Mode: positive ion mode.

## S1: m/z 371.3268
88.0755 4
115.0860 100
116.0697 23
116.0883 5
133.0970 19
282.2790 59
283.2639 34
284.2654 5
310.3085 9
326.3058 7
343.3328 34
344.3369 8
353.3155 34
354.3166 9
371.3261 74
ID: Ion formula C21H43N2O3+; adduct and structure open. Estimated probability 1.00. Elutes at 375 s.
Peak assignments: 371.3261 = precursor; 353.3155 = C21H41N2O2+ (loss of H2O); 310.3085 = C20H40NO+ (loss of CH3NO2); 282.2790 = C18H36NO+ (loss of C3H7NO2); 133.0970 = C5H13N2O2+; 116.0697 = C5H10NO2+; 115.0860 = C5H11N2O+

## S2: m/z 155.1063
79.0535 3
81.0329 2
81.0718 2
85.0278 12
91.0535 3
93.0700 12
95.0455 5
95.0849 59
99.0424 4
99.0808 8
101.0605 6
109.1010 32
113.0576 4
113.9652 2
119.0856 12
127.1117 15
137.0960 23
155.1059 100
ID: Ion formula C9H15O2+; adduct and structure open. Estimated probability 1.00. Elutes at 212 s.
Peak assignments: 155.1059 = precursor; 137.0960 = C9H13O+ (loss of H2O); 127.1117 = C8H15O+ (loss of CO); 119.0856 = C9H11+ (loss of 2 H2O); 109.1010 = C8H13+ (loss of CH2O2); 99.0808 = C6H11O+ (loss of C3H4O); 95.0849 = C7H11+ (loss of C2H4O2); 93.0700 = C7H9+ (loss of C2H6O2); 91.0535 = C7H7+ (loss of C2H8O2); 85.0278 = C4H5O2+ (loss of C5H10); 79.0535 = C6H7+ (loss of C3H8O2)

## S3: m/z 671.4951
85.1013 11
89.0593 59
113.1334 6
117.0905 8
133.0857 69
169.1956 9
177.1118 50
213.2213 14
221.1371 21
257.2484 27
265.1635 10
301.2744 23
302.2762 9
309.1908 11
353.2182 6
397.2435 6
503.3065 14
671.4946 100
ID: Ion C34H71O12+, likely [M+H]+ of C34H70O12; structure open. Class: Organooxygen compounds. Estimated probability 0.96. Elutes at 384 s.
Candidates for C34H70O12 [M+H]+, with the chance of each: 0.45 CCCCCCCCCCCCOCCOCCOCCOCCOCCOCCOCCOCCOCCOCCOCCO; 0.55 none of these
Peak assignments: 671.4946 = precursor; 309.1908 = C14H29O7+; 265.1635 = C12H25O6+; 221.1371 = C10H21O5+; 213.2213 = C14H29O+; 177.1118 = C8H17O4+; 133.0857 = C6H13O3+; 117.0905 = C6H13O2+; 89.0593 = C4H9O2+; 85.1013 = C6H13+

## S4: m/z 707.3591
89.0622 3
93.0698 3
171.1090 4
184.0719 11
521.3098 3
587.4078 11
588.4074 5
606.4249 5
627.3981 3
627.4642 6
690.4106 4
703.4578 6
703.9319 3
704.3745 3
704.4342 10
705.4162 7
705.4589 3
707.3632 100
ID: Unassigned. Elutes at 345 s.

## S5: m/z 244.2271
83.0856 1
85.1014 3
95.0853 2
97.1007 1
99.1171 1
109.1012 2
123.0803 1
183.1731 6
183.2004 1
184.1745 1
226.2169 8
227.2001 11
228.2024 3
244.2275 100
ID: Ion formula C14H30NO2+; adduct and structure open. Class: Organonitrogen compounds. Estimated probability 1.00. Elutes at 310 s.
Peak assignments: 244.2275 = precursor; 227.2001 = C14H27O2+ (loss of NH3); 183.1731 = C12H23O+ (loss of C2H7NO); 123.0803 = C8H11O+ (loss of C6H19NO); 109.1012 = C8H13+ (loss of C6H17NO2); 99.1171 = C7H15+ (loss of C7H15NO2); 97.1007 = C7H13+ (loss of C7H17NO2); 95.0853 = C7H11+ (loss of C7H19NO2); 85.1014 = C6H13+ (loss of C8H17NO2); 83.0856 = C6H11+ (loss of C8H19NO2)

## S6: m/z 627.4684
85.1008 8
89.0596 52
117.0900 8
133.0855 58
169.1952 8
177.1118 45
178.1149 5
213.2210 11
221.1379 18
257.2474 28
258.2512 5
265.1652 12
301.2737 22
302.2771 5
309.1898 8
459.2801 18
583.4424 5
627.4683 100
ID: Ion C32H67O11+, likely [M+H]+ of C32H66O11; structure open. Class: Organooxygen compounds. Estimated probability 0.98. Elutes at 384 s.
Candidates for C32H66O11 [M+H]+, with the chance of each: 0.46 CCCCCCCCCCCCOCCOCCOCCOCCOCCOCCOCCOCCOCCOCCO; 0.54 none of these
Peak assignments: 627.4683 = precursor; 459.2801 = C20H43O11+ (loss of C12H24); 309.1898 = C14H29O7+; 301.2737 = C18H37O3+; 257.2474 = C16H33O2+; 221.1379 = C10H21O5+; 213.2210 = C14H29O+; 177.1118 = C8H17O4+; 169.1952 = C12H25+; 133.0855 = C6H13O3+; 117.0900 = C6H13O2+; 89.0596 = C4H9O2+; 85.1008 = C6H13+

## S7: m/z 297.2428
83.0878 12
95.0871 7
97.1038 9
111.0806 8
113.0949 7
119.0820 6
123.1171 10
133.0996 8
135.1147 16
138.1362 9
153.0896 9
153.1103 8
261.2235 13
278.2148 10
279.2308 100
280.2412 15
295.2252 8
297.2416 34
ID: Ion formula C18H33O3+; adduct and structure open. Estimated probability 0.96. Elutes at 303 s.
Peak assignments: 297.2416 = precursor; 279.2308 = C18H31O2+ (loss of H2O); 153.0896 = C9H13O2+ (loss of C9H20O); 123.1171 = C9H15+ (loss of C9H18O3); 113.0949 = C7H13O+ (loss of C11H20O2); 111.0806 = C7H11O+ (loss of C11H22O2)

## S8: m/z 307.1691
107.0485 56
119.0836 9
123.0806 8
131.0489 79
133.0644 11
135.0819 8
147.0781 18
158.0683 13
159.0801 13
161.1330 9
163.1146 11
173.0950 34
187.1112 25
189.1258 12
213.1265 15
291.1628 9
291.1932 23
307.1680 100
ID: Ion formula C21H23O2+; adduct and structure open. May be an in-source fragment. Estimated probability 0.93. Elutes at 207 s.
Peak assignments: 307.1680 = precursor; 213.1265 = C15H17O+ (loss of C6H6O); 187.1112 = C13H15O+ (loss of C8H8O); 173.0950 = C12H13O+ (loss of C9H10O); 159.0801 = C11H11O+ (loss of C10H12O); 133.0644 = C9H9O+ (loss of C12H14O); 131.0489 = C9H7O+ (loss of C12H16O); 123.0806 = C8H11O+ (loss of C13H12O); 107.0485 = C7H7O+

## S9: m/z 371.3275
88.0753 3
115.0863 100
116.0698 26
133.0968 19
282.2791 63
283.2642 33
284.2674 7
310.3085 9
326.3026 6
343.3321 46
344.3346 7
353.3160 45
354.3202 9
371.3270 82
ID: Ion formula C21H43N2O3+; adduct and structure open. Estimated probability 1.00. Elutes at 376 s.
Peak assignments: 371.3270 = precursor; 353.3160 = C21H41N2O2+ (loss of H2O); 310.3085 = C20H40NO+ (loss of CH3NO2); 282.2791 = C18H36NO+ (loss of C3H7NO2); 133.0968 = C5H13N2O2+; 116.0698 = C5H10NO2+; 115.0863 = C5H11N2O+

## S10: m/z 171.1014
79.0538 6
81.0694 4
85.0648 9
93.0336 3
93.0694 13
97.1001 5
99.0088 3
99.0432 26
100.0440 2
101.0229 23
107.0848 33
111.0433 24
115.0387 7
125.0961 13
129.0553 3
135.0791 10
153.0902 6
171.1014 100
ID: Ion formula C9H15O3+; adduct and structure open. May be an in-source fragment. Estimated probability 1.00. Elutes at 232 s.
Peak assignments: 171.1014 = precursor; 153.0902 = C9H13O2+ (loss of H2O); 135.0791 = C9H11O+ (loss of 2 H2O); 125.0961 = C8H13O+ (loss of CH2O2); 115.0387 = C5H7O3+ (loss of C4H8); 111.0433 = C6H7O2+ (loss of C3H8O); 107.0848 = C8H11+ (loss of CH2O2 + H2O); 101.0229 = C4H5O3+ (loss of C5H10); 99.0432 = C5H7O2+ (loss of C4H8O); 97.1001 = C7H13+ (loss of C2H2O3); 93.0694 = C7H9+ (loss of C2H6O3); 93.0336 = C6H5O+ (loss of C3H10O2); 85.0648 = C5H9O+ (loss of C4H6O2); 81.0694 = C6H9+ (loss of C3H6O3); 79.0538 = C6H7+ (loss of C3H8O3)

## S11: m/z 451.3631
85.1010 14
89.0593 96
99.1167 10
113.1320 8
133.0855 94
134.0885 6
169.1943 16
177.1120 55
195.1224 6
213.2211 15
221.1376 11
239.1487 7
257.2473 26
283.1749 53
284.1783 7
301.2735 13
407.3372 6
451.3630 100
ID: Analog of Laureth-5 (CCCCCCCCCCCCOCCOCCOCCOCCOCCO); mass difference +44.0262, +C2H4O. Formula C24H50O7, [M+H]+. The formula is firmer than the structure. Elutes at 386 s.
Peak assignments: 451.3630 = precursor; 283.1749 = C12H27O7+ (loss of C12H24); 239.1487 = C10H23O6+; 213.2211 = C14H29O+; 195.1224 = C8H19O5+; 169.1943 = C12H25+; 113.1320 = C8H17+; 99.1167 = C7H15+; 85.1010 = C6H13+

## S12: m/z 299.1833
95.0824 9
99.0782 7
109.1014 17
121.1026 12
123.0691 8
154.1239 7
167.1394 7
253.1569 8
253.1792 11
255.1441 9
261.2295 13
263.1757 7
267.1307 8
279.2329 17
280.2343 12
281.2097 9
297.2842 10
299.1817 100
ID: No confident match or formula. Elutes at 307 s.

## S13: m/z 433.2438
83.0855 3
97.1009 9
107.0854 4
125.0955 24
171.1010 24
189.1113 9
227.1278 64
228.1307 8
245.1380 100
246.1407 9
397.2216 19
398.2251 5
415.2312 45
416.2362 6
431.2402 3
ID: Best ion formula, uncertain: C21H37O9+. Elutes at 247 s.
Peak assignments: 415.2312 = C21H35O8+ (loss of H2O); 397.2216 = C21H33O7+ (loss of 2 H2O); 245.1380 = C12H21O5+ (loss of C9H16O4); 227.1278 = C12H19O4+; 189.1113 = C9H17O4+; 171.1010 = C9H15O3+; 125.0955 = C8H13O+; 107.0854 = C8H11+; 97.1009 = C7H13+

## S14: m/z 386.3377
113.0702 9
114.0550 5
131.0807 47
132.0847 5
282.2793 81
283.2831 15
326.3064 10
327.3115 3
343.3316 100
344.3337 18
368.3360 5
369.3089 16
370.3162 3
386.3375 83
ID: Ion C21H44N3O3+, likely [M+H]+ of C21H43N3O3; structure open. Estimated probability 0.98. Elutes at 370 s.
Candidates for C21H43N3O3 [M+H]+, with the chance of each: 0.21 CCCCCCCCCCCCCCCC(=O)NCCN(CCO)C(N)=O (in silico); 0.79 none of these
Peak assignments: 386.3375 = precursor; 343.3316 = C20H43N2O2+ (loss of HNCO); 282.2793 = C18H36NO+ (loss of C3H8N2O2); 131.0807 = C5H11N2O2+; 114.0550 = C5H8NO2+; 113.0702 = C5H9N2O+

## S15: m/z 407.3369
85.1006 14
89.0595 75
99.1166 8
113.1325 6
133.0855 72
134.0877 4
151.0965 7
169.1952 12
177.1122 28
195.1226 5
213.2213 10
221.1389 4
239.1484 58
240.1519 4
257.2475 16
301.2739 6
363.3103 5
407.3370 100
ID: Putatively Laureth-5 (C22H46O6, [M+H]+): CCCCCCCCCCCCOCCOCCOCCOCCOCCO Chain isomers are possible. Elutes at 387 s.
Peak assignments: 407.3370 = precursor; 239.1484 = C10H23O6+ (loss of C12H24); 195.1226 = C8H19O5+; 169.1952 = C12H25+; 151.0965 = C6H15O4+; 113.1325 = C8H17+; 99.1166 = C7H15+; 85.1006 = C6H13+

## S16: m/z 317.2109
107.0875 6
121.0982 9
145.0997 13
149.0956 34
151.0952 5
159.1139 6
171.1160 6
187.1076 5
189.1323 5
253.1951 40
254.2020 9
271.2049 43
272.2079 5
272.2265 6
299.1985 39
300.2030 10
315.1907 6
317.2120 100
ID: Ion formula C20H29O3+; adduct and structure open. Estimated probability 1.00. Elutes at 333 s.
Peak assignments: 317.2120 = precursor; 271.2049 = C19H27O+ (loss of CH2O2); 254.2020 = C19H26+•; 253.1951 = C19H25+ (loss of CH2O2 + H2O); 171.1160 = C13H15+ (loss of C7H14O3); 149.0956 = C10H13O+ (loss of C10H16O2)

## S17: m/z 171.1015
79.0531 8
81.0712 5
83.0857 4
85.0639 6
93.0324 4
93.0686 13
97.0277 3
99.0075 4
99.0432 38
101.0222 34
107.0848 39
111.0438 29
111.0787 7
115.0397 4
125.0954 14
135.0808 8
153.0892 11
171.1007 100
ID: Ion formula C9H15O3+; adduct and structure open. May be an in-source fragment. Estimated probability 1.00. Elutes at 231 s.
Peak assignments: 171.1007 = precursor; 135.0808 = C9H11O+ (loss of 2 H2O); 125.0954 = C8H13O+ (loss of CH2O2); 111.0438 = C6H7O2+ (loss of C3H8O); 107.0848 = C8H11+ (loss of CH2O2 + H2O); 101.0222 = C4H5O3+ (loss of C5H10); 99.0432 = C5H7O2+ (loss of C4H8O); 99.0075 = C4H3O3+ (loss of C5H12); 97.0277 = C5H5O2+ (loss of C4H10O); 93.0686 = C7H9+ (loss of C2H6O3); 93.0324 = C6H5O+ (loss of C3H10O2); 85.0639 = C5H9O+ (loss of C4H6O2); 83.0857 = C6H11+ (loss of C3H4O3); 79.0531 = C6H7+ (loss of C3H8O3)

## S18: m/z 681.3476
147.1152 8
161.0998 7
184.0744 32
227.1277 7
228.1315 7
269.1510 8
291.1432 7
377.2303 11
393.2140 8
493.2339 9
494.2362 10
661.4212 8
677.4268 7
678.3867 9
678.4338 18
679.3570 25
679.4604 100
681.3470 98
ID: Not annotated. Elutes at 308 s.

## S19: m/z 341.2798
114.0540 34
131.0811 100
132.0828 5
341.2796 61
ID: Ion C19H37N2O3+, likely [M+H]+ of C19H36N2O3; structure open. Estimated probability 0.93. Elutes at 362 s.
Candidates for C19H36N2O3 [M+H]+, with the chance of each: 0.16 CCCCCCCCCCCCCC(=O)NCCN1CCOC1=O (in silico); 0.84 none of these
Peak assignments: 341.2796 = precursor; 131.0811 = C5H11N2O2+; 114.0540 = C5H8NO2+

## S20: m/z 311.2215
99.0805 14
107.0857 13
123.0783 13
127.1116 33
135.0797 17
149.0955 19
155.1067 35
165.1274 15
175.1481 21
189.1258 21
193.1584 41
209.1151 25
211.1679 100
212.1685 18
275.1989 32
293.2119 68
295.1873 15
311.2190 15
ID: Ion formula C18H31O4+; adduct and structure open. Estimated probability 0.99. Elutes at 214 s.
Peak assignments: 311.2190 = precursor; 275.1989 = C18H27O2+ (loss of 2 H2O); 211.1679 = C13H23O2+ (loss of C5H8O2); 193.1584 = C13H21O+ (loss of C5H10O3); 175.1481 = C13H19+ (loss of C5H12O4); 165.1274 = C11H17O+ (loss of C7H14O3); 155.1067 = C9H15O2+ (loss of C9H16O2); 149.0955 = C10H13O+ (loss of C8H18O3); 135.0797 = C9H11O+ (loss of C9H20O3); 127.1116 = C8H15O+ (loss of C10H16O3); 107.0857 = C8H11+; 99.0805 = C6H11O+

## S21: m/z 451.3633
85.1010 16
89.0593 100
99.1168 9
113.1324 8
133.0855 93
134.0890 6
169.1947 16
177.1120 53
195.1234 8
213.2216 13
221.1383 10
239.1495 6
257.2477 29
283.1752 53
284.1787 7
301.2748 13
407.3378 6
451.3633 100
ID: Ion C24H51O7+, likely [M+H]+ of C24H50O7; structure open. Class: Organooxygen compounds. Estimated probability 0.99. Elutes at 387 s.
Candidates for C24H50O7 [M+H]+, with the chance of each: 0.46 Hexaethylene glycol monododecyl ether, CCCCCCCCCCCCOCCOCCOCCOCCOCCOCCO; 0.54 none of these
Peak assignments: 451.3633 = precursor; 283.1752 = C12H27O7+ (loss of C12H24); 257.2477 = C16H33O2+ (loss of C8H18O5); 213.2216 = C14H29O+; 169.1947 = C12H25+; 113.1324 = C8H17+; 99.1168 = C7H15+; 85.1010 = C6H13+

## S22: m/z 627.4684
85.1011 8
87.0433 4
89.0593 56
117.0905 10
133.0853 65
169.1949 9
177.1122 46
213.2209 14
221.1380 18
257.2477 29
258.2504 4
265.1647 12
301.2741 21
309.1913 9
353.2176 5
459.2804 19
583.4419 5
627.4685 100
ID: Ion C32H67O11+, likely [M+H]+ of C32H66O11; structure open. Class: Organooxygen compounds. Estimated probability 0.98. Elutes at 383 s.
Candidates for C32H66O11 [M+H]+, with the chance of each: 0.46 CCCCCCCCCCCCOCCOCCOCCOCCOCCOCCOCCOCCOCCOCCO; 0.54 none of these
Peak assignments: 627.4685 = precursor; 265.1647 = C12H25O6+; 257.2477 = C16H33O2+; 221.1380 = C10H21O5+; 213.2209 = C14H29O+; 177.1122 = C8H17O4+; 169.1949 = C12H25+; 133.0853 = C6H13O3+; 117.0905 = C6H13O2+; 89.0593 = C4H9O2+; 87.0433 = C4H7O2+; 85.1011 = C6H13+

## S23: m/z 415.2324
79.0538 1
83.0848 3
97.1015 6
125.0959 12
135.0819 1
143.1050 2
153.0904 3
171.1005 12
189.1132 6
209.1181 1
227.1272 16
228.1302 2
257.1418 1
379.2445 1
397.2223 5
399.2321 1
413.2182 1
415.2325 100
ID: Ion formula C21H35O8+; adduct and structure open. Estimated probability 0.96. Elutes at 251 s.
Peak assignments: 415.2325 = precursor; 227.1272 = C12H19O4+ (loss of C9H16O4); 171.1005 = C9H15O3+; 153.0904 = C9H13O2+; 125.0959 = C8H13O+; 97.1015 = C7H13+; 83.0848 = C6H11+; 79.0538 = C6H7+

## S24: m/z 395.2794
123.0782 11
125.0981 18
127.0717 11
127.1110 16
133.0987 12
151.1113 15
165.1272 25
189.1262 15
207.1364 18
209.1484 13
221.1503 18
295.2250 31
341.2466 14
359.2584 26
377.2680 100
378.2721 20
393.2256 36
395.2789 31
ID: Ion formula C23H39O5+; adduct and structure open. Estimated probability 0.92. Elutes at 262 s.
Peak assignments: 395.2789 = precursor; 377.2680 = C23H37O4+ (loss of H2O); 341.2466 = C23H33O2+ (loss of 3 H2O); 295.2250 = C18H31O3+ (loss of C5H8O2); 207.1364 = C13H19O2+ (loss of C10H20O3); 189.1262 = C13H17O+; 165.1272 = C11H17O+; 151.1113 = C10H15O+; 127.1110 = C8H15O+

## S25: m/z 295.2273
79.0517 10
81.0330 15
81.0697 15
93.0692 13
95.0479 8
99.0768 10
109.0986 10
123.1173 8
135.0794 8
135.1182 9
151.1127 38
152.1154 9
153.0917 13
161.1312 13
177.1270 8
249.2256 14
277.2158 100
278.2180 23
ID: Ion formula C18H31O3+; adduct and structure open. Estimated probability 0.99. Elutes at 356 s.
Peak assignments: 277.2158 = C18H29O2+ (loss of H2O); 177.1270 = C12H17O+ (loss of C6H14O2); 161.1312 = C12H17+ (loss of C6H14O3); 135.0794 = C9H11O+ (loss of C9H20O2); 123.1173 = C9H15+ (loss of C9H16O3); 95.0479 = C6H7O+; 93.0692 = C7H9+; 81.0697 = C6H9+; 81.0330 = C5H5O+

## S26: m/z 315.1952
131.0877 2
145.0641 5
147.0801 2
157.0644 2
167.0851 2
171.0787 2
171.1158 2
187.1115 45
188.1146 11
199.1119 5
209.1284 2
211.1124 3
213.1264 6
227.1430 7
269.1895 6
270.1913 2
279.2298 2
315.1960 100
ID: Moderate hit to 1,4a-dimethyl-9-oxo-7-propan-2-yl-3,4,10,10a-tetrahydro-2H-phenanthrene-1-carboxylic acid, CC(C)c1ccc2c(c1)C(=O)CC1C(C)(C(=O)O)CCCC21C; C20H26O3 as [M+H]+. The formula is firmer than the structure. Elutes at 329 s.
Peak assignments: 315.1960 = precursor; 269.1895 = C19H25O+ (loss of CH2O2); 227.1430 = C16H19O+ (loss of C4H8O2); 213.1264 = C15H17O+ (loss of C5H10O2); 199.1119 = C14H15O+ (loss of C6H12O2); 187.1115 = C13H15O+ (loss of C7H12O2); 157.0644 = C11H9O+ (loss of C9H18O2); 147.0801 = C10H11O+ (loss of C10H16O2); 145.0641 = C10H9O+ (loss of C10H18O2)

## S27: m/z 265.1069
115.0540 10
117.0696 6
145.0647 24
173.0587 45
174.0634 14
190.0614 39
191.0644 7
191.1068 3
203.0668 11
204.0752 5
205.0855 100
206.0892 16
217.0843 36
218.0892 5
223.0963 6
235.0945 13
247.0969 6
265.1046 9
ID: Ion formula C14H17O5+; adduct and structure open. Estimated probability 1.00. Elutes at 208 s.
Peak assignments: 265.1046 = precursor; 223.0963 = C12H15O4+ (loss of C2H2O); 217.0843 = C13H13O3+ (loss of CH4O2); 205.0855 = C12H13O3+ (loss of C2H4O2); 190.0614 = C11H10O3+•; 173.0587 = C11H9O2+ (loss of C3H8O3); 145.0647 = C10H9O+ (loss of C4H8O4); 117.0696 = C9H9+ (loss of C5H8O5); 115.0540 = C9H7+ (loss of C5H10O5)

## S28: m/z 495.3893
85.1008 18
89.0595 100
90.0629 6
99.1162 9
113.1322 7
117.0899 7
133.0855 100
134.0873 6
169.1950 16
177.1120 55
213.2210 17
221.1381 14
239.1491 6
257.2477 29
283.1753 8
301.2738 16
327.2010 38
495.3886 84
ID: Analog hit: Laureth-5 | CCCCCCCCCCCCOCCOCCOCCOCCOCCO | [M+H]+ | delta +88.0524 | +C4H8O2. Likely C26H54O8, observed as [M+H]+. The scaffold is a hypothesis. Elutes at 386 s.
Peak assignments: 495.3886 = precursor; 327.2010 = C14H31O8+ (loss of C12H24); 257.2477 = C16H33O2+; 239.1491 = C10H23O6+; 221.1381 = C10H21O5+; 177.1120 = C8H17O4+; 169.1950 = C12H25+; 133.0855 = C6H13O3+; 117.0899 = C6H13O2+; 113.1322 = C8H17+; 99.1162 = C7H15+; 89.0595 = C4H9O2+; 85.1008 = C6H13+

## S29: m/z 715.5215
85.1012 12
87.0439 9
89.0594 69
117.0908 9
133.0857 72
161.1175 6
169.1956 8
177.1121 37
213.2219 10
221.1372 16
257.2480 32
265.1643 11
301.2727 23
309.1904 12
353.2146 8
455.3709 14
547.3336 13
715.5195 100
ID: Ion C36H75O13+, likely [M+H]+ of C36H74O13; structure open. Estimated probability 0.96. Elutes at 383 s.
Candidates for C36H74O13 [M+H]+, with the chance of each: 0.30 CCCCCCCCCCCCOCCOCCOCCOCCOCCOCCOCCOCCOCCOCCOCCOCCO; 0.70 none of these
Peak assignments: 715.5195 = precursor; 309.1904 = C14H29O7+; 301.2727 = C18H37O3+; 265.1643 = C12H25O6+; 221.1372 = C10H21O5+; 177.1121 = C8H17O4+; 161.1175 = C8H17O3+; 133.0857 = C6H13O3+; 117.0908 = C6H13O2+; 89.0594 = C4H9O2+; 87.0439 = C4H7O2+; 85.1012 = C6H13+
